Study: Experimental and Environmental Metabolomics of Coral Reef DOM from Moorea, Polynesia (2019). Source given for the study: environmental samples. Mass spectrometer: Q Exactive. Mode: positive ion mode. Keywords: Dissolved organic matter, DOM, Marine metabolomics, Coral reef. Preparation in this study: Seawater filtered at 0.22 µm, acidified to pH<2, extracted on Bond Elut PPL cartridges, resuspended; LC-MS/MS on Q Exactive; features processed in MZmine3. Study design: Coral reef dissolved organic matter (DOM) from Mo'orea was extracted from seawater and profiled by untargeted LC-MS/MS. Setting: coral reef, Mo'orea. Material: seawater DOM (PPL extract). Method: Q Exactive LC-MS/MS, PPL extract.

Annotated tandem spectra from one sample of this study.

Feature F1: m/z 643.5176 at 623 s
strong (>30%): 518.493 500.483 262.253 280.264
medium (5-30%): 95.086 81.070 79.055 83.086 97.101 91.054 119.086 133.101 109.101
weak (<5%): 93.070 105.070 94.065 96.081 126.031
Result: Ion C36H72N2O5P+, likely [M+H]+ of C36H71N2O5P; structure open. (p = 0.72).
Candidates for C36H71N2O5P [M+H]+, with the chance of each: CCCCCCCCCC=CCCC=CC(O)C(COP(=O)(O)CCN)NC(=O)CCCCCCCCCCCCCCC (0.55) | none of these (0.45)
Peak assignments: 79.055: C6H7+ | 81.070: C6H9+ | 83.086: C6H11+ | 91.054: C7H7+ | 93.070: C7H9+ | 94.065: C6H8N+ | 95.086: C7H11+ | 97.101: C7H13+ | 105.070: C8H9+ | 109.101: C8H13+ | 119.086: C9H11+ | 133.101: C10H13+ | 262.253: C18H32N+ | 280.264: C18H34NO+ | 500.483: C34H62NO+ | 518.493: C34H64NO2+

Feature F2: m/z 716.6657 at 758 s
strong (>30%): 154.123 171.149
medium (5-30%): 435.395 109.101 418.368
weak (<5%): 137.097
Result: Best formula C45H85N3O3 as [M+H]+; not identified further.
Peak assignments: 109.101: C8H13+ | 154.123: C9H16NO+ | 171.149: C9H19N2O+ | 418.368: C27H48NO2+ | 435.395: C27H51N2O2+

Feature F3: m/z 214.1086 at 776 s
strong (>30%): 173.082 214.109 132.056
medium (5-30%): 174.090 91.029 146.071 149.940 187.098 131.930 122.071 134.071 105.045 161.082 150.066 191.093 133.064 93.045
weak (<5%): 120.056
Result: Ion formula C11H12N5+; adduct and structure open. (p = 1.00).
Peak assignments: 91.029: C5H3N2+ | 93.045: C5H5N2+ | 105.045: C6H5N2+ | 120.056: C6H6N3+ (C5H6N2 lost) | 122.071: C6H8N3+ (C5H4N2 lost) | 132.056: C7H6N3+ (C4H6N2 lost) | 134.071: C7H8N3+ (C4H4N2 lost) | 146.071: C8H8N3+ (C3H4N2 lost) | 161.082: C8H9N4+ (C3H3N lost) | 173.082: C9H9N4+ (C2H3N lost) | 174.090: C9H10N4+• | 187.098: C10H11N4+ (HCN lost) | 214.109: C11H12N5+ precursor

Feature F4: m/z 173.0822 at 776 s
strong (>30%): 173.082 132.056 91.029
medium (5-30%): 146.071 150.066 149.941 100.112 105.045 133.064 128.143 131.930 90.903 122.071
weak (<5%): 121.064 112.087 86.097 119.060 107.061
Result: Ion formula C9H9N4+; adduct and structure open. (p = 0.93).
Peak assignments: 91.029: C5H3N2+ (C4H6N2 lost) | 105.045: C6H5N2+ (C3H4N2 lost) | 132.056: C7H6N3+ (C2H3N lost) | 133.064: C7H7N3+• | 146.071: C8H8N3+ (HCN lost) | 173.082: C9H9N4+ precursor

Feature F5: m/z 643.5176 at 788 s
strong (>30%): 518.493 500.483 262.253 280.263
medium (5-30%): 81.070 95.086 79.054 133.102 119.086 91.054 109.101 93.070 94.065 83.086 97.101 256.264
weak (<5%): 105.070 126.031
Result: Ion C36H72N2O5P+, likely [M+H]+ of C36H71N2O5P; structure open. (p = 0.72).
Candidates for C36H71N2O5P [M+H]+, with the chance of each: CCCCCCCCCC=CCCC=CC(O)C(COP(=O)(O)CCN)NC(=O)CCCCCCCCCCCCCCC (0.34) | none of these (0.66)
Peak assignments: 79.054: C6H7+ | 81.070: C6H9+ | 83.086: C6H11+ | 91.054: C7H7+ | 93.070: C7H9+ | 94.065: C6H8N+ | 95.086: C7H11+ | 97.101: C7H13+ | 105.070: C8H9+ | 109.101: C8H13+ | 119.086: C9H11+ | 126.031: C2H9NO3P+ | 133.102: C10H13+ | 256.264: C16H34NO+ | 262.253: C18H32N+ | 280.263: C18H34NO+ | 500.483: C34H62NO+ | 518.493: C34H64NO2+
